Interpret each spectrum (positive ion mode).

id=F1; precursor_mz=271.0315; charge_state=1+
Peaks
• 92.0496 179 C6H6N+ from *c1ccc(N)cc1
• 108.0445 310 C6H6NO+
• 156.0115 999 C6H6NO2S+ from *S(=O)(=O)c1ccc(N)cc1
• 271.0317 104 C9H11N4O2S2+ precursor
END
[M+H]+ of sulfamethizole (C9H10N4O2S2); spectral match. c1cc(N)ccc1S(=O)(=O)Nc1nnc(C)s1. Compound class: Benzenoids / Benzene and substituted derivatives. RT = 2.1 min

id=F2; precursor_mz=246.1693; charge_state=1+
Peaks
• 81.0701 481 C6H9+
• 86.0966 999
• 95.0492 415 C6H7O+
• 95.0856 182 C7H11+
• 99.0441 471 C5H7O2+
• 101.0598 253 C5H9O2+
• 107.0859 163 C8H11+
• 109.0650 377 C7H9O+
• 111.0806 236 C7H11O+
• 123.0805 179
• 125.0963 187
• 135.0805 188 C9H11O+
• 149.0963 153 C10H13O+ (C2H11NO3 lost)
• 151.1122 247 C10H15O+ (C2H9NO3 lost)
• 153.0912 393 C9H13O2+ (C3H11NO2 lost)
• 163.1118 164 C11H15O+ (CH9NO3 lost)
• 165.0913 209 C10H13O2+ (C2H11NO2 lost)
• 167.1068 511 C10H15O2+ (C2H9NO2 lost)
• 169.0861 171 C9H13O3+ (C3H11NO lost)
• 169.1223 178 C10H17O2+ (C2H7NO2 lost)
• 183.1017 174 C10H15O3+ (C2H9NO lost)
• 191.1067 145
• 193.1225 256 C12H17O2+ (2 H2O + NH3 lost)
• 197.1173 154 C11H17O3+ (CH7NO lost)
• 209.1175 436
• 211.0975 223
• 211.1326 436 C12H19O3+ (H2O + NH3 lost)
• 228.1960 320
END
Ion formula C12H24NO4+; adduct and structure open. (p = 0.95). RT = 2.0 min

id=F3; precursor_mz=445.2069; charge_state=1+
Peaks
• 85.0285 41 C4H5O2+
• 95.0492 62 C6H7O+
• 105.0699 43 C8H9+
• 111.0441 160 C6H7O2+
• 119.0856 62 C9H11+
• 145.1012 57 C11H13+
• 147.0805 69 C10H11O+
• 155.1067 47
• 159.0807 61 C11H11O+
• 159.1170 66 C12H15+
• 175.0754 109 C11H11O2+
• 187.1118 76 C13H15O+
• 189.0910 50 C12H13O2+
• 193.0860 231 C11H13O3+
• 199.1117 87 C14H15O+
• 201.1274 41 C14H17O+
• 211.1118 62 C15H15O+
• 217.1225 74 C14H17O2+
• 229.1223 65 C15H17O2+
• 247.1328 210 C15H19O3+
• 265.1433 999 C15H21O4+
• 266.1466 52
END
[M+H]+ of C21H32O10; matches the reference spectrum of C(=CC1(O)C2(C)COC1(C)CC(OC1OC(CO)C(O)C(O)C1O)C2)C(C)=CC(=O)O. No standard was run, so an isomer is possible. Belongs to Lipids and lipid-like molecules > Prenol lipids. RT = 2.1 min

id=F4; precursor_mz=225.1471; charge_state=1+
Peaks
• 71.0495 280 C4H7O+
• 93.0700 239 C7H9+
• 95.0492 311 C6H7O+
• 95.0856 278 C7H11+
• 97.0649 267 C6H9O+
• 97.1013 254 C7H13+
• 99.0441 764 C5H7O2+
• 105.0700 220 C8H9+
• 107.0856 464 C8H11+
• 109.0649 379 C7H9O+
• 109.1013 229 C8H13+
• 111.0805 269 C7H11O+
• 119.0856 516 C9H11+
• 121.1013 659
• 123.0805 999
• 125.0961 334
• 137.0961 249 C9H13O+ (C4H8O2 lost)
• 139.0754 874 C8H11O2+ (C5H10O lost)
• 143.1068 326 C8H15O2+ (C5H6O lost)
• 147.1169 252 C11H15+ (C2H6O3 lost)
• 149.0963 794 C10H13O+ (C3H8O2 lost)
• 161.1327 441 C12H17+ (CH2O2 + H2O lost)
• 165.1276 311 C11H17O+ (C2H4O2 lost)
• 167.1068 251 C10H15O2+ (C3H6O lost)
• 179.1427 243 C12H19O+ (CH2O2 lost)
• 189.1274 260 C13H17O+ (2 H2O lost)
• 207.1379 602 C13H19O2+ (H2O lost)
• 207.1517 283
END
Ion formula C13H21O3+; adduct and structure open. (p = 1.00). RT = 2.1 min

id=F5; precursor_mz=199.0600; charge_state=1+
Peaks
• 95.0492 246 C6H7O+
• 123.0441 164 C7H7O2+ (C2H4O3 lost)
• 140.0468 999 C7H8O3+•
• 155.0703 221 C8H11O3+ (CO2 lost)
• 181.0496 60 C9H9O4+ (H2O lost)
END
Level 2: Syringic acid | C9H10O5 | [M+H]+ | COc1cc(C(=O)O)cc(OC)c1O. Class: Benzenoids / Benzene and substituted derivatives. RT = 2.5 min

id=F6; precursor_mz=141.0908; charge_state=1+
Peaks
• 55.0184 74 C3H3O+ (C5H10O lost)
• 56.9653 83
• 67.0546 110 C5H7+ (C3H6O2 lost)
• 71.0495 48 C4H7O+ (C4H6O lost)
• 81.0701 192 C6H9+ (C2H4O2 lost)
• 85.0286 53 C4H5O2+ (C4H8 lost)
• 95.0492 254 C6H7O+ (C2H6O lost)
• 95.0856 770 C7H11+ (CH2O2 lost)
• 97.0648 999 C6H9O+ (C2H4O lost)
• 99.0440 50 C5H7O2+ (C3H6 lost)
• 113.0961 65 C7H13O+ (CO lost)
• 113.9637 102
• 123.0804 112
• 131.9743 48
• 141.0910 123 C8H13O2+ precursor
END
Ion formula C8H13O2+; adduct and structure open. (p = 1.00). RT = 2.2 min

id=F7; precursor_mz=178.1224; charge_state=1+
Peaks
• 58.0656 191 C3H8N+
• 91.0543 139 C7H7+ (C4H9NO lost)
• 93.0699 22 C7H9+ (C4H7NO lost)
• 105.0700 25 C8H9+ (C3H7NO lost)
• 107.0854 26 C8H11+ (C3H5NO lost)
• 119.0492 497 C8H7O+ (C3H9N lost)
• 119.0856 49 C9H11+ (C2H5NO lost)
• 133.1012 121
• 161.0962 42 C11H13O+ (NH3 lost)
• 178.1227 999 C11H16NO+ precursor
END
Ion formula C11H16NO+; adduct and structure open. (p = 1.00). RT = 2.3 min.
Candidates for C11H16NO [M]+, with the chance of each: 0.16 (2-formylphenyl)methyl-trimethylazanium, C[N+](C)(C)Cc1ccccc1C=O; 0.09 trimethyl(phenacyl)azanium, C[N+](C)(C)CC(=O)c1ccccc1; 0.06 (3-formylphenyl)methyl-trimethylazanium, C[N+](C)(C)Cc1cccc(C=O)c1; 0.69 something else

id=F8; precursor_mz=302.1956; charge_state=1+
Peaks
• 71.0495 53 C4H7O+
• 81.0701 45 C6H9+
• 83.0493 238 C5H7O+
• 93.0699 69 C7H9+
• 95.0491 52 C6H7O+
• 97.0649 63 C6H9O+
• 99.0441 411 C5H7O2+
• 99.0805 54 C6H11O+
• 101.0598 108 C5H9O2+
• 107.0855 68 C8H11+
• 109.0648 106 C7H9O+
• 111.0805 48 C7H11O+
• 127.0754 999 C7H11O2+
• 131.0856 43 C10H11+
• 135.0805 55 C9H11O+
• 145.1011 52 C11H13+
• 149.0961 80 C10H13O+
• 153.0911 86 C9H13O2+
• 167.1068 223 C10H15O2+
• 171.1170 82 C13H15+
• 173.0962 89 C12H13O+
• 185.1173 52 C10H17O3+
• 189.1276 153 C13H17O+
• 191.1067 95 C12H15O2+
• 213.1274 72 C15H17O+ (H11NO4 lost)
• 231.1381 212 C15H19O2+ (H9NO3 lost)
• 249.1485 172 C15H21O3+ (2 H2O + NH3 lost)
• 267.1592 183 C15H23O4+ (H2O + NH3 lost)
END
Likely formula C15H24O5 ([M+NH4]+, ion C15H28NO5+). (p = 0.99). RT = 2.4 min.
Candidates for C15H24O5 [M+NH4]+, with the chance of each: 0.15 14-hydroxypentadecane-2,5,8,11-tetrone, CC(=O)CCC(=O)CCC(=O)CCC(=O)CCC(C)O; 0.85 something else

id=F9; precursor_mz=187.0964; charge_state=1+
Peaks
• 79.0545 123 C6H7+
• 81.0701 252 C6H9+
• 95.0856 403 C7H11+ (C2H4O4 lost)
• 105.0700 125 C8H9+ (CH6O4 lost)
• 123.0805 999
• 141.0911 168 C8H13O2+ (CH2O2 lost)
• 151.0755 194 C9H11O2+ (2 H2O lost)
• 169.0861 79 C9H13O3+ (H2O lost)
• 187.0968 70 C9H15O4+ precursor
END
Ion formula C9H15O4+; adduct and structure open. (p = 1.00). RT = 2.0 min

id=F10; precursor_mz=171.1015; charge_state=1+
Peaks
• 55.0548 304 C4H7+
• 56.9652 114
• 67.0546 128 C5H7+
• 69.0702 245 C5H9+
• 71.0495 164 C4H7O+
• 72.0447 258
• 79.0544 155 C6H7+ (C3H8O3 lost)
• 81.0700 167 C6H9+ (C3H6O3 lost)
• 83.0857 348 C6H11+ (C3H4O3 lost)
• 85.0285 999 C4H5O2+ (C5H10O lost)
• 88.9526 291
• 89.0710 367
• 93.0699 280 C7H9+ (C2H6O3 lost)
• 97.1012 245 C7H13+ (C2H2O3 lost)
• 99.0441 212 C5H7O2+ (C4H8O lost)
• 107.0856 376 C8H11+ (CH2O2 + H2O lost)
• 109.1012 136 C8H13+ (CH2O3 lost)
• 111.0441 210 C6H7O2+ (C3H8O lost)
• 111.0805 217 C7H11O+ (C2H4O2 lost)
• 113.0596 176 C6H9O2+ (C3H6O lost)
• 117.0384 179
• 125.0962 408
• 135.0804 162 C9H11O+ (2 H2O lost)
• 139.0390 212
• 148.9771 209
• 151.0698 141
• 153.0911 356 C9H13O2+ (H2O lost)
• 171.1015 228 C9H15O3+ precursor
END
Ion formula C9H15O3+; adduct and structure open. (p = 1.00). RT = 2.2 min

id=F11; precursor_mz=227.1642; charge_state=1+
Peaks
• 71.0495 352 C4H7O+
• 81.0700 84 C6H9+
• 85.0649 147 C5H9O+
• 93.0700 128 C7H9+
• 95.0856 127 C7H11+
• 99.0441 242 C5H7O2+
• 99.0805 143
• 105.0700 86 C8H9+
• 107.0855 163 C8H11+
• 109.0649 94 C7H9O+
• 109.1012 397 C8H13+
• 111.0804 93 C7H11O+
• 119.0855 135 C9H11+
• 121.1012 145
• 123.0805 999
• 125.0961 84
• 127.0754 130 C7H11O2+
• 127.1117 273 C8H15O+
• 131.0856 98 C10H11+ (C3H12O3 lost)
• 133.1012 346
• 135.0805 145
• 141.0910 117 C8H13O2+ (C5H10O lost)
• 149.0962 111 C10H13O+ (C3H10O2 lost)
• 149.1325 116 C11H17+ (C2H6O3 lost)
• 151.1119 488 C10H15O+ (C3H8O2 lost)
• 173.1326 203 C13H17+ (3 H2O lost)
• 191.1431 227 C13H19O+ (2 H2O lost)
• 209.1537 486 C13H21O2+ (H2O lost)
END
Level 3: related to the [M+H]+ ion of 7-methylidene-10-oxo-4-propan-2-ylundec-5-enoic acid, C=C(C=CC(CCC(=O)O)C(C)C)CCC(C)=O, with -C2H2 (-26.0157 Da). Ion C13H23O3+, neutral C13H22O3. The link is tentative. RT = 2.2 min

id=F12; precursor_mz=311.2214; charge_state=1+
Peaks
• 69.0339 185 C4H5O+
• 71.0495 176 C4H7O+
• 93.0700 164 C7H9+
• 95.0857 152 C7H11+
• 99.0442 281 C5H7O2+
• 99.0804 139 C6H11O+
• 105.0700 134 C8H9+
• 107.0856 281 C8H11+
• 109.0649 178 C7H9O+
• 109.1013 151 C8H13+
• 119.0856 152 C9H11+
• 121.1011 123
• 123.0804 200
• 125.0962 999
• 127.0755 144 C7H11O2+
• 127.1118 191 C8H15O+
• 133.1013 135
• 135.0806 119 C9H11O+
• 137.0961 112 C9H13O+
• 147.1170 128 C11H15+
• 149.0962 122 C10H13O+
• 153.0910 138 C9H13O2+
• 155.1069 162 C9H15O2+
• 165.1275 130 C11H17O+
• 175.1484 111 C13H19+
• 189.1274 186
• 193.1588 126 C13H21O+
• 275.2003 146 C18H27O2+ (2 H2O lost)
END
Ion formula C18H31O4+; adduct and structure open. (p = 1.00). RT = 2.5 min

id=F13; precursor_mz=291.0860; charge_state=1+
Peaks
• 95.0492 46 C6H7O+
• 99.0442 43
• 123.0442 518 C7H7O2+
• 139.0391 999 C7H7O3+
• 147.0442 193 C9H7O2+
• 161.0598 46 C10H9O2+
• 165.0549 172 C9H9O3+
• 207.0658 96 C11H11O4+ (C4H4O2 lost)
• 291.0860 63 C15H15O6+ precursor
END
epicatechin, C15H14O6, [M+H]+, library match (level 2). SMILES Oc1cc(O)c2c(c1)OC(c1ccc(O)c(O)c1)C(O)C2 Could also be 3`,4,4`,5,7-Pentahydroxyflavan (Oc1cc(O)c2c(c1)OC(c1ccc(O)c(O)c1)CC2O). Belongs to Phenylpropanoids and polyketides > Flavonoids. RT = 2.0 min

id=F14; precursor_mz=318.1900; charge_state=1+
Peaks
• 84.0810 265
• 85.0649 147 C5H9O+
• 86.0966 256
• 95.0492 539 C6H7O+
• 97.0649 171 C6H9O+
• 99.0442 653 C5H7O2+
• 109.0650 234 C7H9O+
• 111.0805 282 C7H11O+
• 121.1012 176
• 123.0806 223
• 125.0597 145 C7H9O2+
• 127.0755 159 C7H11O2+
• 137.0599 241 C8H9O2+
• 139.0754 178 C8H11O2+
• 153.0912 420 C9H13O2+
• 165.0911 192 C10H13O2+
• 172.1332 428 C9H18NO2+
• 183.1018 294 C10H15O3+
• 205.1228 164 C13H17O2+
• 207.1018 166 C12H15O3+
• 217.0753 277
• 223.1329 191 C13H19O3+ (C2H9NO3 lost)
• 225.1122 205 C12H17O4+ (C3H11NO2 lost)
• 235.0856 153
• 237.1489 167 C14H21O3+ (CH7NO3 lost)
• 247.1328 363 C15H19O3+ (H9NO3 lost)
• 265.1435 999 C15H21O4+ (2 H2O + NH3 lost)
• 283.1537 980 C15H23O5+ (H2O + NH3 lost)
END
Ion formula C15H28NO6+; adduct and structure open. (p = 0.99). RT = 2.3 min

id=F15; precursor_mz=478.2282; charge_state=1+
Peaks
• 57.0340 53 C3H5O+
• 69.0338 327 C4H5O+
• 85.0285 312 C4H5O2+
• 87.0442 424 C4H7O2+
• 89.0598 55
• 97.0285 599 C5H5O2+
• 107.0492 730 C7H7O+
• 115.0390 999 C5H7O3+
• 127.0390 102 C6H7O3+
• 131.0492 68 C9H7O+
• 133.0495 763 C5H9O4+
• 145.0497 114 C6H9O4+
• 149.0598 324 C9H9O2+
• 149.0962 356 C10H13O+
• 150.0760 146 C5H12NO4+
• 173.0599 107 C11H9O2+
• 173.0961 164 C12H13O+
• 185.0961 69 C13H13O+
• 191.1067 124 C12H15O2+
• 203.0703 134 C12H11O3+
• 215.1068 97 C14H15O2+
• 233.0813 41 C13H13O4+
• 233.1170 58 C14H17O3+
• 245.1172 130 C15H17O3+
• 275.1277 44
• 447.3471 64
END
Level 2: C21H32O11 | [M+NH4]+ | CC(CCc1ccc(O)cc1)OC1OC(COC2OCC(O)(CO)C2O)C(O)C(O)C1O Isomers are not excluded. Compound class: Lipids and lipid-like molecules > Fatty Acyls. RT = 2.2 min

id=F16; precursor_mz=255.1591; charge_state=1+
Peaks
• 71.0495 170 C4H7O+
• 81.0702 124 C6H9+
• 93.0700 137 C7H9+
• 95.0492 179 C6H7O+
• 95.0857 188 C7H11+
• 97.0648 244 C6H9O+
• 99.0441 999 C5H7O2+
• 99.0805 289 C6H11O+
• 107.0856 141 C8H11+
• 109.0649 306 C7H9O+
• 111.0805 143 C7H11O+
• 123.0804 197
• 127.0754 294 C7H11O2+
• 137.0962 416 C9H13O+
• 141.0550 129 C7H9O3+
• 149.0961 181 C10H13O+
• 155.1065 213 C9H15O2+
• 159.0807 154 C11H11O+ (C3H12O3 lost)
• 161.0963 222 C11H13O+ (C3H10O3 lost)
• 177.0911 131 C11H13O2+ (C3H10O2 lost)
• 179.1070 138 C11H15O2+ (C3H8O2 lost)
• 215.0370 331
• 219.1029 141
• 219.1379 275 C14H19O2+ (2 H2O lost)
• 233.0476 187
• 237.1131 147
• 237.1483 724 C14H21O3+ (H2O lost)
• 255.1577 265 C14H23O4+ precursor
END
Ion formula C14H23O4+; adduct and structure open. (p = 0.93). RT = 2.4 min

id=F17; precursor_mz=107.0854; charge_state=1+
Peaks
• 65.0390 82 C5H5+ (C3H6 lost)
• 67.0547 55 C5H7+ (C3H4 lost)
• 79.0545 999 C6H7+ (C2H4 lost)
• 80.0497 58
• 80.0576 45
• 91.0543 755 C7H7+ (CH4 lost)
• 95.0492 97
• 105.0700 309
• 107.0856 803 C8H11+ precursor
END
Ion formula C8H11+; adduct and structure open. (p = 1.00). RT = 2.1 min

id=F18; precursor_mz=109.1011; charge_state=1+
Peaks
• 55.0548 77 C4H7+ (C4H6 lost)
• 67.0546 999 C5H7+ (C3H6 lost)
• 77.9989 54
• 79.0545 83 C6H7+ (C2H6 lost)
• 81.0701 362 C6H9+ (C2H4 lost)
• 86.0065 105
• 87.0042 940
• 96.0094 119
• 107.0856 43
• 109.1013 966 C8H13+ precursor
END
Ion formula C8H13+; adduct and structure open. (p = 1.00). RT = 2.5 min

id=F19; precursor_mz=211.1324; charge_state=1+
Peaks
• 71.0496 217 C4H7O+
• 81.0701 104 C6H9+
• 85.0649 79 C5H9O+
• 93.0700 205 C7H9+
• 95.0493 397 C6H7O+
• 95.0856 139 C7H11+
• 99.0442 999 C5H7O2+
• 105.0702 160 C8H9+
• 107.0856 196 C8H11+
• 109.0650 294 C7H9O+
• 109.1014 95 C8H13+
• 111.0806 98 C7H11O+
• 119.0856 116 C9H11+ (C3H8O3 lost)
• 123.0805 150
• 125.0963 99
• 133.1014 276
• 135.0805 268 C9H11O+ (C3H8O2 lost)
• 147.0806 107 C10H11O+ (C2H8O2 lost)
• 147.1170 90 C11H15+ (CH2O2 + H2O lost)
• 151.0758 107 C9H11O2+ (C3H8O lost)
• 151.1120 203 C10H15O+ (C2H4O2 lost)
• 153.0912 251 C9H13O2+ (C3H6O lost)
• 165.0914 123 C10H13O2+ (C2H6O lost)
• 169.1224 210 C10H17O2+ (C2H2O lost)
• 175.0754 87
• 175.1120 147 C12H15O+ (2 H2O lost)
• 193.0855 144
• 193.1218 207 C12H17O2+ (H2O lost)
END
Ion formula C12H19O3+; adduct and structure open. (p = 1.00). RT = 2.0 min

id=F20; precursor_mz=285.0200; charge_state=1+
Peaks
• 70.0655 126
• 92.0495 147 C6H6N+
• 108.0444 343 C6H6NO+
• 112.0870 108
• 156.0115 999 C6H6NO2S+
• 285.0204 124 C10H10ClN4O2S+ precursor
END
[M+H]+ of Sulfachloropyridazine (C10H9ClN4O2S); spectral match. Nc1ccc(S(=O)(=O)Nc2ccc(Cl)nn2)cc1 Alternative with the same formula: Sulfaclozine (Nc1ccc(S(=O)(=O)Nc2cncc(Cl)n2)cc1). (Benzene and substituted derivatives). RT = 2.4 min

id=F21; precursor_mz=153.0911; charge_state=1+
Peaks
• 55.0184 119 C3H3O+ (C6H10O lost)
• 55.0548 136 C4H7+ (C5H6O2 lost)
• 56.9654 241
• 67.0547 151 C5H7+ (C4H6O2 lost)
• 71.0496 141 C4H7O+ (C5H6O lost)
• 79.0545 658 C6H7+ (C3H6O2 lost)
• 81.0701 307 C6H9+ (C3H4O2 lost)
• 91.0544 193 C7H7+ (C2H6O2 lost)
• 93.0700 999 C7H9+ (C2H4O2 lost)
• 95.0493 944 C6H7O+ (C3H6O lost)
• 107.0857 854 C8H11+ (CH2O2 lost)
• 108.0809 157
• 109.0412 161
• 109.0650 264 C7H9O+ (C2H4O lost)
• 111.0442 311 C6H7O2+ (C3H6 lost)
• 111.0806 618 C7H11O+ (C2H2O lost)
• 112.0281 120
• 117.0386 198
• 117.0700 117 C9H9+ (2 H2O lost)
• 122.0308 293
• 124.0839 146
• 125.0600 167 C7H9O2+ (C2H4 lost)
• 125.0962 603
• 126.0439 170
• 126.0915 442
• 131.0361 433
• 135.0806 597 C9H11O+ (H2O lost)
• 153.0913 555 C9H13O2+ precursor
END
Ion formula C9H13O2+; adduct and structure open. (p = 0.97). RT = 2.0 min

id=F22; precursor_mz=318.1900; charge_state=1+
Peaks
• 70.0656 419
• 71.0496 100 C4H7O+
• 72.0812 103
• 85.0651 104 C5H9O+
• 86.0966 119
• 95.0492 152 C6H7O+
• 97.0648 125 C6H9O+
• 99.0442 471 C5H7O2+
• 101.0598 119 C5H9O2+
• 109.0650 171 C7H9O+
• 111.0806 102 C7H11O+
• 112.0868 157
• 121.1013 125
• 123.0804 111
• 143.1069 100 C8H15O2+
• 151.0392 99 C8H7O3+
• 165.0911 143 C10H13O2+
• 167.1067 113 C10H15O2+
• 177.0546 118
• 183.1016 228 C10H15O3+
• 205.1225 146 C13H17O2+
• 207.1019 124 C12H15O3+
• 219.1382 123 C14H19O2+ (CH9NO4 lost)
• 247.1328 295 C15H19O3+ (H9NO3 lost)
• 265.1432 999 C15H21O4+ (2 H2O + NH3 lost)
• 273.0288 160
• 283.1537 624 C15H23O5+ (H2O + NH3 lost)
• 291.0403 158
END
Ion formula C15H28NO6+; adduct and structure open. (p = 0.96). RT = 1.9 min

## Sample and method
Source: Homo sapiens
MS platform: Q Exactive
Clinical group: healthy
Material: anal region
Extract: ethanol-water (9:1)
Method: C18 positive ESI, Q Exactive
Dataset: Amerindians UrbanizationGradient
MassIVE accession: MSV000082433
